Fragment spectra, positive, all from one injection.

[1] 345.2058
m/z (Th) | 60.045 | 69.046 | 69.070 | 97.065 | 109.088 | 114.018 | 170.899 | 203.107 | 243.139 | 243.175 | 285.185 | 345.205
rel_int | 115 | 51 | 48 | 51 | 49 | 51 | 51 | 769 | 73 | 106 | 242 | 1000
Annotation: C21H29O4+; most likely C21H28O4 as [M+H]+. No structure assigned. Class: Prenol lipids. Elutes at 5.7 min.
Peak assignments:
- 69.070 = C5H9+
- 97.065 = C6H9O+
- 203.107 = C13H15O2+
- 243.139 = C16H19O2+
- 285.185 = C19H25O2+
- 345.205 = C21H29O4+ precursor
Possible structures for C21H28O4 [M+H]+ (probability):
- COC(=O)C1(C)CCCC2(C)c3cc(O)c(C(C)C)cc3C(=O)CC12 (13%)
- COC(=O)C1(C)CCCC2(C)c3cc(OC)c(C(C)=O)cc3CCC12 (10%)
- COC(=O)C1(C)CCCC2(C)c3ccc(C(C)C)cc3OC(=O)CC12 (5%)
- other (72%)

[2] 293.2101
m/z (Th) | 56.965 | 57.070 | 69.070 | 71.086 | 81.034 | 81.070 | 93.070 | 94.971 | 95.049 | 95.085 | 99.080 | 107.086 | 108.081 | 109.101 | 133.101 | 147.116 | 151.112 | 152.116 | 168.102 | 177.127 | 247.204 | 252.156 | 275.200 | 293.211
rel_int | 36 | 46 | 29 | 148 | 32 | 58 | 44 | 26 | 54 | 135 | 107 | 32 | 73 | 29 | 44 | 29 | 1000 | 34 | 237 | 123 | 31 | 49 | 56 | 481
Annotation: The ion is C18H29O3+. Elutes at 6.0 min.
Peak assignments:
- 57.070 = C4H9+
- 71.086 = C5H11+
- 81.070 = C6H9+
- 93.070 = C7H9+
- 95.049 = C6H7O+
- 95.085 = C7H11+
- 99.080 = C6H11O+
- 133.101 = C10H13+
- 151.112 = C10H15O+
- 177.127 = C12H17O+
- 275.200 = C18H27O2+
- 293.211 = C18H29O3+ precursor

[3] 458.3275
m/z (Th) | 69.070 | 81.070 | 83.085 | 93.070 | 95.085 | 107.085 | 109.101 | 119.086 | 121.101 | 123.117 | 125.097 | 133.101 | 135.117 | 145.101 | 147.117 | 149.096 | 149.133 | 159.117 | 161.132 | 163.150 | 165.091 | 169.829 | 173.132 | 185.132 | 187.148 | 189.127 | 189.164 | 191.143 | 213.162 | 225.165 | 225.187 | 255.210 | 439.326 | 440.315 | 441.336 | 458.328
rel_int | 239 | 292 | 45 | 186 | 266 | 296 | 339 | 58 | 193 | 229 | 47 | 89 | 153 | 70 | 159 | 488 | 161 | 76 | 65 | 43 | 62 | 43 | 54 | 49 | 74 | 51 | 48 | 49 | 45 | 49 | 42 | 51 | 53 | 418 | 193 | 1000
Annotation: The ion is C28H44NO4+. Elutes at 5.8 min.
Peak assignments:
- 69.070 = C5H9+
- 81.070 = C6H9+
- 83.085 = C6H11+
- 93.070 = C7H9+
- 95.085 = C7H11+
- 107.085 = C8H11+
- 109.101 = C8H13+
- 119.086 = C9H11+
- 121.101 = C9H13+
- 123.117 = C9H15+
- 125.097 = C8H13O+
- 133.101 = C10H13+
- 135.117 = C10H15+
- 145.101 = C11H13+
- 147.117 = C11H15+
- 149.096 = C10H13O+
- 149.133 = C11H17+
- 159.117 = C12H15+
- 161.132 = C12H17+
- 165.091 = C10H13O2+
- 173.132 = C13H17+
- 185.132 = C14H17+
- 187.148 = C14H19+
- 189.127 = C13H17O+
- 189.164 = C14H21+
- 191.143 = C13H19O+
- 255.210 = C19H27+
- 440.315 = C28H42NO3+
- 458.328 = C28H44NO4+ precursor

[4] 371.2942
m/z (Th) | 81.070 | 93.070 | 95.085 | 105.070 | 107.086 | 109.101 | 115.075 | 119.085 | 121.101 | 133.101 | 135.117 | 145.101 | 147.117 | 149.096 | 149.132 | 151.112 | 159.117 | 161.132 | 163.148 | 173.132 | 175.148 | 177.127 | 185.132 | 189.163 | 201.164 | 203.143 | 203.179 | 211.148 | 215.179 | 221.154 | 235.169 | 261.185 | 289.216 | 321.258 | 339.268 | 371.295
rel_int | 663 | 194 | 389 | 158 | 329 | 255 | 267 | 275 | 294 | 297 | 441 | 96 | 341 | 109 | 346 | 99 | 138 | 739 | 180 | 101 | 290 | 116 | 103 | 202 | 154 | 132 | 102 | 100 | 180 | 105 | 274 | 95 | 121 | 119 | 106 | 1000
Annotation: The ion is C25H39O2+. Class: Steroids and steroid derivatives. Elutes at 6.0 min.
Peak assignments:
- 81.070 = C6H9+
- 93.070 = C7H9+
- 95.085 = C7H11+
- 105.070 = C8H9+
- 107.086 = C8H11+
- 109.101 = C8H13+
- 115.075 = C6H11O2+
- 119.085 = C9H11+
- 121.101 = C9H13+
- 133.101 = C10H13+
- 135.117 = C10H15+
- 145.101 = C11H13+
- 147.117 = C11H15+
- 149.096 = C10H13O+
- 149.132 = C11H17+
- 151.112 = C10H15O+
- 159.117 = C12H15+
- 161.132 = C12H17+
- 163.148 = C12H19+
- 173.132 = C13H17+
- 175.148 = C13H19+
- 177.127 = C12H17O+
- 185.132 = C14H17+
- 189.163 = C14H21+
- 201.164 = C15H21+
- 203.143 = C14H19O+
- 203.179 = C15H23+
- 211.148 = C16H19+
- 215.179 = C16H23+
- 221.154 = C14H21O2+
- 235.169 = C15H23O2+
- 261.185 = C17H25O2+
- 289.216 = C19H29O2+
- 321.258 = C24H33+
- 339.268 = C24H35O+
- 371.295 = C25H39O2+ precursor

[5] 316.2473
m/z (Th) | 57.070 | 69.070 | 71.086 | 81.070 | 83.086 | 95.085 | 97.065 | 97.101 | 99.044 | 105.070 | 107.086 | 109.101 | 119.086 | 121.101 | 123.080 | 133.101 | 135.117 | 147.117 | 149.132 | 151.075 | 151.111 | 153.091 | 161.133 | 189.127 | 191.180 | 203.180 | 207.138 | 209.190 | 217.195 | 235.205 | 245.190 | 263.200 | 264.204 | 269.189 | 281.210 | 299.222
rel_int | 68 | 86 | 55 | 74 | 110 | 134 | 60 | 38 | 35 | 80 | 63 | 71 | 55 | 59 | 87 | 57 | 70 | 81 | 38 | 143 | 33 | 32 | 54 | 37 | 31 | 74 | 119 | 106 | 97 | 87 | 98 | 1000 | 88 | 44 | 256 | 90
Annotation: Ion formula probably C17H34NO4+. Elutes at 5.7 min.
Peak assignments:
- 57.070 = C4H9+
- 69.070 = C5H9+
- 71.086 = C5H11+
- 81.070 = C6H9+
- 83.086 = C6H11+
- 95.085 = C7H11+
- 97.065 = C6H9O+
- 105.070 = C8H9+
- 107.086 = C8H11+
- 109.101 = C8H13+
- 119.086 = C9H11+
- 121.101 = C9H13+
- 123.080 = C8H11O+
- 133.101 = C10H13+
- 135.117 = C10H15+
- 147.117 = C11H15+
- 151.075 = C9H11O2+
- 161.133 = C12H17+
- 203.180 = C15H23+
- 209.190 = C14H25O+
- 217.195 = C16H25+
- 235.205 = C16H27O+
- 245.190 = C17H25O+
- 263.200 = C17H27O2+
- 281.210 = C17H29O3+
- 299.222 = C17H31O4+

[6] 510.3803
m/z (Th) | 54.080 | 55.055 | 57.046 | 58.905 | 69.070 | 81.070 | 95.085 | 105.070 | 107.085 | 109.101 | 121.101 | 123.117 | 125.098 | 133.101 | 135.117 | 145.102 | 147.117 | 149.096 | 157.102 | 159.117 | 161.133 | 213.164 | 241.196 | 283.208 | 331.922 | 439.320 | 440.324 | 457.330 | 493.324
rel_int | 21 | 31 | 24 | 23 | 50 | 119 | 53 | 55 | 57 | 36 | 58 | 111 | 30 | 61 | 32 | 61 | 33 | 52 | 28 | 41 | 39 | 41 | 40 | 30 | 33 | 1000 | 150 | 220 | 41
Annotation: Level 3: related to the [M+NH4]+ ion of trihydroxycholestanoic acid, CC(CCCC(C)C1CCC2C3C(O)CC4CC(O)CCC4(C)C3CC(O)C12C)C(=O)O, with +C2H2O (+42.0106 Da). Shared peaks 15, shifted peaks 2. So [M+NH4]+ of C29H48O6. Treat the relationship as a lead only. Elutes at 5.8 min.
Peak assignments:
- 81.070 = C6H9+
- 95.085 = C7H11+
- 105.070 = C8H9+
- 107.085 = C8H11+
- 109.101 = C8H13+
- 121.101 = C9H13+
- 123.117 = C9H15+
- 133.101 = C10H13+
- 135.117 = C10H15+
- 145.102 = C11H13+
- 147.117 = C11H15+
- 149.096 = C10H13O+
- 157.102 = C12H13+
- 159.117 = C12H15+
- 161.133 = C12H17+
- 213.164 = C16H21+
- 241.196 = C18H25+
- 439.320 = C29H43O3+
- 457.330 = C29H45O4+

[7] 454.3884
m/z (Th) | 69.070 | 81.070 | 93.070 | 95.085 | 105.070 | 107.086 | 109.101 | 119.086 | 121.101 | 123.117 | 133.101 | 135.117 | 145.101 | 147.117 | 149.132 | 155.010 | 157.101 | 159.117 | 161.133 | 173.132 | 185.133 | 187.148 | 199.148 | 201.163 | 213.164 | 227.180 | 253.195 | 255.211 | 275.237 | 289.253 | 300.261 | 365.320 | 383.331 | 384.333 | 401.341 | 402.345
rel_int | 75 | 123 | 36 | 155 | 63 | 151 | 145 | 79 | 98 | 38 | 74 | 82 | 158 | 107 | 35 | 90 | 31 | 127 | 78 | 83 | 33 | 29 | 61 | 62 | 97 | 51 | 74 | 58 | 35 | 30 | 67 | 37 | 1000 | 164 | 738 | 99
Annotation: [M+NH4]+ of C27H48O4: 5beta-cholestane-3alpha,7alpha,12alpha,26-tetrol, CC(CO)CCCC(C)C1CCC2C3C(O)CC4CC(O)CCC4(C)C3CC(O)C12C, or an isomer much like it. Class: Steroids and steroid derivatives. Elutes at 5.9 min.
Peak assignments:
- 69.070 = C5H9+
- 81.070 = C6H9+
- 95.085 = C7H11+
- 105.070 = C8H9+
- 107.086 = C8H11+
- 109.101 = C8H13+
- 119.086 = C9H11+
- 121.101 = C9H13+
- 133.101 = C10H13+
- 135.117 = C10H15+
- 145.101 = C11H13+
- 147.117 = C11H15+
- 159.117 = C12H15+
- 161.133 = C12H17+
- 173.132 = C13H17+
- 199.148 = C15H19+
- 201.163 = C15H21+
- 213.164 = C16H21+
- 227.180 = C17H23+
- 383.331 = C27H43O+
- 401.341 = C27H45O2+
Possible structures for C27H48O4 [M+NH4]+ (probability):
- 5beta-cholestane-3alpha,7alpha,12alpha,26-tetrol, CC(CO)CCCC(C)C1CCC2C3C(O)CC4CC(O)CCC4(C)C3CC(O)C12C (42%)
- 5beta-Cholestane-3alpha,7alpha,12alpha,23-tetrol, CC(C)CC(O)CC(C)C1CCC2C3C(O)CC4CC(O)CCC4(C)C3CC(O)C12C (5%)
- Cholestane-3,7,12,25-tetrol, CC(CCCC(C)(C)O)C1CCC2C3C(O)CC4CC(O)CCC4(C)C3CC(O)C12C (4%)
- 5alpha-Cholestane-3alpha,7alpha,16alpha,26-tetrol, CC(CO)CCCC(C)C1C(O)CC2C3C(O)CC4CC(O)CCC4(C)C3CCC21C (4%)
- 5beta-cholestane-3alpha,7alpha,12alpha,24-tetrol, CC(C)C(O)CCC(C)C1CCC2C3C(O)CC4CC(O)CCC4(C)C3CC(O)C12C (3%)
- other (42%)

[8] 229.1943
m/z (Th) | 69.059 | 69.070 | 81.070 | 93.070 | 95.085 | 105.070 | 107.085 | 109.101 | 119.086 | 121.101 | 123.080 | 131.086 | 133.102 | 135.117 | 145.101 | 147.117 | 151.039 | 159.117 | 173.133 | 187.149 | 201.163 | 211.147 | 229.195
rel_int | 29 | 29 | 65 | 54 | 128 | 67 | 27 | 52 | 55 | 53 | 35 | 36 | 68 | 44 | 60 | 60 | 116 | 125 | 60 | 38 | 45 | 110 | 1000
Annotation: The ion is C17H25+. Elutes at 5.7 min.
Peak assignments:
- 69.070 = C5H9+
- 81.070 = C6H9+
- 93.070 = C7H9+
- 95.085 = C7H11+
- 105.070 = C8H9+
- 107.085 = C8H11+
- 109.101 = C8H13+
- 119.086 = C9H11+
- 121.101 = C9H13+
- 131.086 = C10H11+
- 133.102 = C10H13+
- 135.117 = C10H15+
- 145.101 = C11H13+
- 147.117 = C11H15+
- 159.117 = C12H15+
- 173.133 = C13H17+
- 187.149 = C14H19+
- 201.163 = C15H21+
- 229.195 = C17H25+ precursor

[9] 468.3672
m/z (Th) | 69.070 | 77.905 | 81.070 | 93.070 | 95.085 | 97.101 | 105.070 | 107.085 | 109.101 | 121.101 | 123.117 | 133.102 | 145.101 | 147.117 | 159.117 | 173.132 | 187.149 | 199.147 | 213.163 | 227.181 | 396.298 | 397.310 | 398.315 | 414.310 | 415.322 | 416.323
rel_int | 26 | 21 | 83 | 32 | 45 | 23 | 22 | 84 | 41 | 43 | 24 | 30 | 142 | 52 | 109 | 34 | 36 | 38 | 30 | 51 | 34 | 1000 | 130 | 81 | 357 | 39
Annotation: C27H46O5, [M+NH4]+: trihydroxycholestanoic acid or an isomer (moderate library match). CC(CCCC(C)C1CCC2C3C(O)CC4CC(O)CCC4(C)C3CC(O)C12C)C(=O)O. Compound class: Lipids and lipid-like molecules > Steroids and steroid derivatives. Elutes at 5.8 min.
Peak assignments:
- 81.070 = C6H9+
- 93.070 = C7H9+
- 95.085 = C7H11+
- 97.101 = C7H13+
- 105.070 = C8H9+
- 107.085 = C8H11+
- 109.101 = C8H13+
- 121.101 = C9H13+
- 123.117 = C9H15+
- 133.102 = C10H13+
- 145.101 = C11H13+
- 147.117 = C11H15+
- 159.117 = C12H15+
- 173.132 = C13H17+
- 187.149 = C14H19+
- 213.163 = C16H21+
- 397.310 = C27H41O2+
- 415.322 = C27H43O3+

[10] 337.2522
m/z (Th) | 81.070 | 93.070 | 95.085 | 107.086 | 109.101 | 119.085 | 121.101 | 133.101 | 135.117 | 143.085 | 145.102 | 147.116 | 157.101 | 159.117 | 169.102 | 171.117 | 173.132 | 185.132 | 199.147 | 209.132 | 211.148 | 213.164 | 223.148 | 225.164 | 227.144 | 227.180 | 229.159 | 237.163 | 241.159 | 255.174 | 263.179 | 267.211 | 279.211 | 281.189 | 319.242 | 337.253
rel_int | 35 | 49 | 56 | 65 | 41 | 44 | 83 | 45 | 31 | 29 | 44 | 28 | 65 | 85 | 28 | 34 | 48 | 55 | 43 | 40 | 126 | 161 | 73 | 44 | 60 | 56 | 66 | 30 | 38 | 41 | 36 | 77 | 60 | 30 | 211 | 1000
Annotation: The ion is C24H33O+. Elutes at 5.7 min.
Peak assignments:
- 81.070 = C6H9+
- 93.070 = C7H9+
- 95.085 = C7H11+
- 107.086 = C8H11+
- 109.101 = C8H13+
- 119.085 = C9H11+
- 121.101 = C9H13+
- 133.101 = C10H13+
- 135.117 = C10H15+
- 143.085 = C11H11+
- 145.102 = C11H13+
- 147.116 = C11H15+
- 157.101 = C12H13+
- 159.117 = C12H15+
- 169.102 = C13H13+
- 171.117 = C13H15+
- 173.132 = C13H17+
- 185.132 = C14H17+
- 199.147 = C15H19+
- 209.132 = C16H17+
- 211.148 = C16H19+
- 213.164 = C16H21+
- 223.148 = C17H19+
- 225.164 = C17H21+
- 227.144 = C16H19O+
- 227.180 = C17H23+
- 229.159 = C16H21O+
- 237.163 = C18H21+
- 241.159 = C17H21O+
- 255.174 = C18H23O+
- 263.179 = C20H23+
- 267.211 = C20H27+
- 279.211 = C21H27+
- 281.189 = C20H25O+
- 319.242 = C24H31+
- 337.253 = C24H33O+ precursor

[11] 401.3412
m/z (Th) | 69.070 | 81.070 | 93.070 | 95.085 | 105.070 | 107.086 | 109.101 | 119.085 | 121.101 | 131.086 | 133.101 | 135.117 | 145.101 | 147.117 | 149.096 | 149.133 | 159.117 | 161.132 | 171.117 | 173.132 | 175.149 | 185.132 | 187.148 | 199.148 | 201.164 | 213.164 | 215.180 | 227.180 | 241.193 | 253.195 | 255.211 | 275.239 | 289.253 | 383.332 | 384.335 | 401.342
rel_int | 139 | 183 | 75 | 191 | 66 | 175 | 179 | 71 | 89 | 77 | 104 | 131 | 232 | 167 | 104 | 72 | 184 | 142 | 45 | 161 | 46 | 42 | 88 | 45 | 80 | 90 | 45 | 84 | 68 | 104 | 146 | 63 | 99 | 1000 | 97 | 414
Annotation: The ion is C27H45O2+. Class: Steroids and steroid derivatives. Elutes at 5.9 min.
Peak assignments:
- 69.070 = C5H9+
- 81.070 = C6H9+
- 93.070 = C7H9+
- 95.085 = C7H11+
- 105.070 = C8H9+
- 107.086 = C8H11+
- 109.101 = C8H13+
- 119.085 = C9H11+
- 121.101 = C9H13+
- 131.086 = C10H11+
- 133.101 = C10H13+
- 135.117 = C10H15+
- 145.101 = C11H13+
- 147.117 = C11H15+
- 149.096 = C10H13O+
- 149.133 = C11H17+
- 159.117 = C12H15+
- 161.132 = C12H17+
- 171.117 = C13H15+
- 173.132 = C13H17+
- 175.149 = C13H19+
- 185.132 = C14H17+
- 187.148 = C14H19+
- 199.148 = C15H19+
- 201.164 = C15H21+
- 213.164 = C16H21+
- 215.180 = C16H23+
- 227.180 = C17H23+
- 255.211 = C19H27+
- 289.253 = C20H33O+
- 383.332 = C27H43O+
- 401.342 = C27H45O2+ precursor

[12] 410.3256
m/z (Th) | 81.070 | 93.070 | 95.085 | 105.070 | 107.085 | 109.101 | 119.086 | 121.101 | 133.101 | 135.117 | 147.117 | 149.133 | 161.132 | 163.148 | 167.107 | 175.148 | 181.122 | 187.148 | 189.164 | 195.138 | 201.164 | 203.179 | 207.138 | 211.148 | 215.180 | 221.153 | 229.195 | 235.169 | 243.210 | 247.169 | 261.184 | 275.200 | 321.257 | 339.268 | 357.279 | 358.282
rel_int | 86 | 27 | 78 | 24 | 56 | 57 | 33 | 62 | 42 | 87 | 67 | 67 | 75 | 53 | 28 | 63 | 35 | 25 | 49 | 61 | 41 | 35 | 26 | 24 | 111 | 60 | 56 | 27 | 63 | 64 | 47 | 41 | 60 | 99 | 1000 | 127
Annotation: Neutral formula C24H40O4 ([M+NH4]+); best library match Deoxycholic acid, SMILES C12(C)C(O)CC3C(CCC4CC(O)CCC43C)C1CCC2C(C)CCC(=O)O. Alternative with the same formula: ChenoDeoxyCholic acid (CC(CCC(=O)O)C1CCC2C3C(O)CC4CC(O)CCC4(C)C3CCC12C). Compound class: Steroids and steroid derivatives. Elutes at 5.7 min.
Peak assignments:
- 81.070 = C6H9+
- 93.070 = C7H9+
- 95.085 = C7H11+
- 105.070 = C8H9+
- 107.085 = C8H11+
- 109.101 = C8H13+
- 119.086 = C9H11+
- 121.101 = C9H13+
- 133.101 = C10H13+
- 135.117 = C10H15+
- 147.117 = C11H15+
- 149.133 = C11H17+
- 161.132 = C12H17+
- 163.148 = C12H19+
- 175.148 = C13H19+
- 181.122 = C11H17O2+
- 187.148 = C14H19+
- 189.164 = C14H21+
- 195.138 = C12H19O2+
- 201.164 = C15H21+
- 215.180 = C16H23+
- 221.153 = C14H21O2+
- 321.257 = C24H33+
- 339.268 = C24H35O+
- 357.279 = C24H37O2+

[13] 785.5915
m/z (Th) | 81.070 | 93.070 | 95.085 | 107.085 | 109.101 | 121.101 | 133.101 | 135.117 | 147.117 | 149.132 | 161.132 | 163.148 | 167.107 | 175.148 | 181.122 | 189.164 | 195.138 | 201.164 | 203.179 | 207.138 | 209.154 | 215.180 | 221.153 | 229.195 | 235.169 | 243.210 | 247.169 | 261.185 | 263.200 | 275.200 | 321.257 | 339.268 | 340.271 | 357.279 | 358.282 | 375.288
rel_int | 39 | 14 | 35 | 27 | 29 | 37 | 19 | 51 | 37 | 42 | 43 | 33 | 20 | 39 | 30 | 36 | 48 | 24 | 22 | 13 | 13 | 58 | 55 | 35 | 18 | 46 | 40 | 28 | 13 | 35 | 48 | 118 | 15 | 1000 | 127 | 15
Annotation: The ion is C48H81O8+. Class: Steroids and steroid derivatives. Elutes at 5.7 min.
Peak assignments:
- 135.117 = C10H15+
- 149.132 = C11H17+
- 161.132 = C12H17+
- 195.138 = C12H19O2+
- 215.180 = C16H23+
- 221.153 = C14H21O2+
- 243.210 = C18H27+
- 321.257 = C24H33+
- 339.268 = C24H35O+
- 357.279 = C24H37O2+
Possible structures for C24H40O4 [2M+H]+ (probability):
- Deoxycholic acid, CC(CCC(=O)O)C1CCC2C3CCC4CC(O)CCC4(C)C3CC(O)C12C (30%)
- ChenoDeoxyCholic acid, CC(CCC(=O)O)C1CCC2C3C(O)CC4CC(O)CCC4(C)C3CCC12C (14%)
- Hyodeoxycholic acid, CC(CCC(=O)O)C1CCC2C3CC(O)C4CC(O)CCC4(C)C3CCC12C (7%)
- 1beta,3alpha-Dihydroxy-5beta-cholan-24-oic Acid, CC(CCC(=O)O)C1CCC2C3CCC4CC(O)CC(O)C4(C)C3CCC12C (4%)
- CC(CCC(=O)O)C1CCC2C3CCC4CC(O)CCC4(C)C3C(O)CC12C (4%)
- other (41%)

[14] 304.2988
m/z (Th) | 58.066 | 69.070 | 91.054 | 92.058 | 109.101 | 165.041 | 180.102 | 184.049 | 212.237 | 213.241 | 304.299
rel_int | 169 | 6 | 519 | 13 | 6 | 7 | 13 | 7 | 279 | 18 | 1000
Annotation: [M]+ of C21H38N: Benzododecinium, CCCCCCCCCCCC[N+](C)(C)Cc1ccccc1, or an isomer much like it. Class: Benzene and substituted derivatives. Elutes at 6.0 min.
Peak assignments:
- 58.066 = C3H8N+
- 91.054 = C7H7+
- 212.237 = C14H30N+
- 304.299 = C21H38N+ precursor
Possible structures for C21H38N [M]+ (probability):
- Benzododecinium, CCCCCCCCCCCC[N+](C)(C)Cc1ccccc1 (97%)
- other (3%)

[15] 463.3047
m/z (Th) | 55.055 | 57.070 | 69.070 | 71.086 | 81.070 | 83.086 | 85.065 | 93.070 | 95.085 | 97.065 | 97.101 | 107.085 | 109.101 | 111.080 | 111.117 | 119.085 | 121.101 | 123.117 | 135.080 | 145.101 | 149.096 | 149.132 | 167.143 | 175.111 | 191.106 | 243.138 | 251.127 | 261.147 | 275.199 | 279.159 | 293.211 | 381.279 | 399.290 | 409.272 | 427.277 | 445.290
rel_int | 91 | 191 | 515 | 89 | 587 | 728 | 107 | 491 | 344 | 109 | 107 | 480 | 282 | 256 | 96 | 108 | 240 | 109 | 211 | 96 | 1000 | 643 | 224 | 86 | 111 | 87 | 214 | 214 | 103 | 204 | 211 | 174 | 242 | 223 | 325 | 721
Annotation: The ion is C27H43O6+. Elutes at 5.6 min.
Peak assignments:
- 55.055 = C4H7+
- 57.070 = C4H9+
- 69.070 = C5H9+
- 71.086 = C5H11+
- 81.070 = C6H9+
- 83.086 = C6H11+
- 85.065 = C5H9O+
- 93.070 = C7H9+
- 95.085 = C7H11+
- 97.065 = C6H9O+
- 97.101 = C7H13+
- 107.085 = C8H11+
- 109.101 = C8H13+
- 111.080 = C7H11O+
- 111.117 = C8H15+
- 119.085 = C9H11+
- 121.101 = C9H13+
- 123.117 = C9H15+
- 135.080 = C9H11O+
- 145.101 = C11H13+
- 149.096 = C10H13O+
- 149.132 = C11H17+
- 167.143 = C11H19O+
- 175.111 = C12H15O+
- 191.106 = C12H15O2+
- 243.138 = C16H19O2+
- 251.127 = C14H19O4+
- 261.147 = C16H21O3+
- 279.159 = C16H23O4+
- 293.211 = C18H29O3+
- 381.279 = C26H37O2+
- 399.290 = C26H39O3+
- 409.272 = C27H37O3+

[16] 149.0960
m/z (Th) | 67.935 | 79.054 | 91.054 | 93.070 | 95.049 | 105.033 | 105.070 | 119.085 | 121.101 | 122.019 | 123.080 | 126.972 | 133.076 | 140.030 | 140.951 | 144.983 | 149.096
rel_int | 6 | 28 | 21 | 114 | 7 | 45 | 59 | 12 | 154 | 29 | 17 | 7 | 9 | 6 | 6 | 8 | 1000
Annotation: The ion is C10H13O+. Elutes at 5.8 min.
Peak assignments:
- 79.054 = C6H7+
- 91.054 = C7H7+
- 93.070 = C7H9+
- 95.049 = C6H7O+
- 105.033 = C7H5O+
- 105.070 = C8H9+
- 119.085 = C9H11+
- 121.101 = C9H13+
- 123.080 = C8H11O+
- 149.096 = C10H13O+ precursor

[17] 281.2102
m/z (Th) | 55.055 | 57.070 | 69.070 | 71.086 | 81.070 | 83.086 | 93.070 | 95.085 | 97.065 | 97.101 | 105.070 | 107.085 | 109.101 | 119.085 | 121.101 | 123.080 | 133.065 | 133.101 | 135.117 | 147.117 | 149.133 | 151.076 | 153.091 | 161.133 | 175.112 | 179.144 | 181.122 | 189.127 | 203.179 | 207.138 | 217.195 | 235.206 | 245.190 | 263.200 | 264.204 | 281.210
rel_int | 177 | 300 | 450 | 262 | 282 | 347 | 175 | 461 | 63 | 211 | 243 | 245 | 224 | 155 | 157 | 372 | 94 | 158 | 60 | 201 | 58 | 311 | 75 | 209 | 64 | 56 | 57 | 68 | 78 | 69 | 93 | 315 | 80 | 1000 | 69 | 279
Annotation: The ion is C17H29O3+. Elutes at 5.7 min.
Peak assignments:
- 55.055 = C4H7+
- 57.070 = C4H9+
- 69.070 = C5H9+
- 71.086 = C5H11+
- 81.070 = C6H9+
- 83.086 = C6H11+
- 93.070 = C7H9+
- 95.085 = C7H11+
- 97.065 = C6H9O+
- 97.101 = C7H13+
- 105.070 = C8H9+
- 107.085 = C8H11+
- 109.101 = C8H13+
- 119.085 = C9H11+
- 121.101 = C9H13+
- 123.080 = C8H11O+
- 133.065 = C9H9O+
- 133.101 = C10H13+
- 135.117 = C10H15+
- 147.117 = C11H15+
- 149.133 = C11H17+
- 151.076 = C9H11O2+
- 153.091 = C9H13O2+
- 161.133 = C12H17+
- 181.122 = C11H17O2+
- 203.179 = C15H23+
- 207.138 = C13H19O2+
- 217.195 = C16H25+
- 235.206 = C16H27O+
- 245.190 = C17H25O+
- 263.200 = C17H27O2+
- 281.210 = C17H29O3+ precursor

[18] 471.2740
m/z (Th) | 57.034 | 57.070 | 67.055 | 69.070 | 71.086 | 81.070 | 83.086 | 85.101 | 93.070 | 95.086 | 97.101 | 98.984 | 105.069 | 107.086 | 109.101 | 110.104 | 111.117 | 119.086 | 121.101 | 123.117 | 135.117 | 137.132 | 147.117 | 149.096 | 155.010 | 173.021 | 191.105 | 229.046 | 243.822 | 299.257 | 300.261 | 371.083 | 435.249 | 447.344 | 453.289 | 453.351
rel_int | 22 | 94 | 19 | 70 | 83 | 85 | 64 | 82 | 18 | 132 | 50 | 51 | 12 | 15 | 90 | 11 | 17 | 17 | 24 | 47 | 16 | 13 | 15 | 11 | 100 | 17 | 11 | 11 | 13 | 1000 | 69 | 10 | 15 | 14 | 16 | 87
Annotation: Lipid LPG 15:0 (C21H43O9P, [M+H]+); chains and positions are not fixed. Elutes at 5.9 min.
Peak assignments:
- 57.070 = C4H9+
- 69.070 = C5H9+
- 71.086 = C5H11+
- 81.070 = C6H9+
- 83.086 = C6H11+
- 85.101 = C6H13+
- 95.086 = C7H11+
- 97.101 = C7H13+
- 98.984 = H4O4P+
- 109.101 = C8H13+
- 123.117 = C9H15+
- 155.010 = C3H8O5P+
- 299.257 = C18H35O3+

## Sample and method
Organism or sample type: Rattus norvegicus
MS platform: maXis
Material: feces
Method: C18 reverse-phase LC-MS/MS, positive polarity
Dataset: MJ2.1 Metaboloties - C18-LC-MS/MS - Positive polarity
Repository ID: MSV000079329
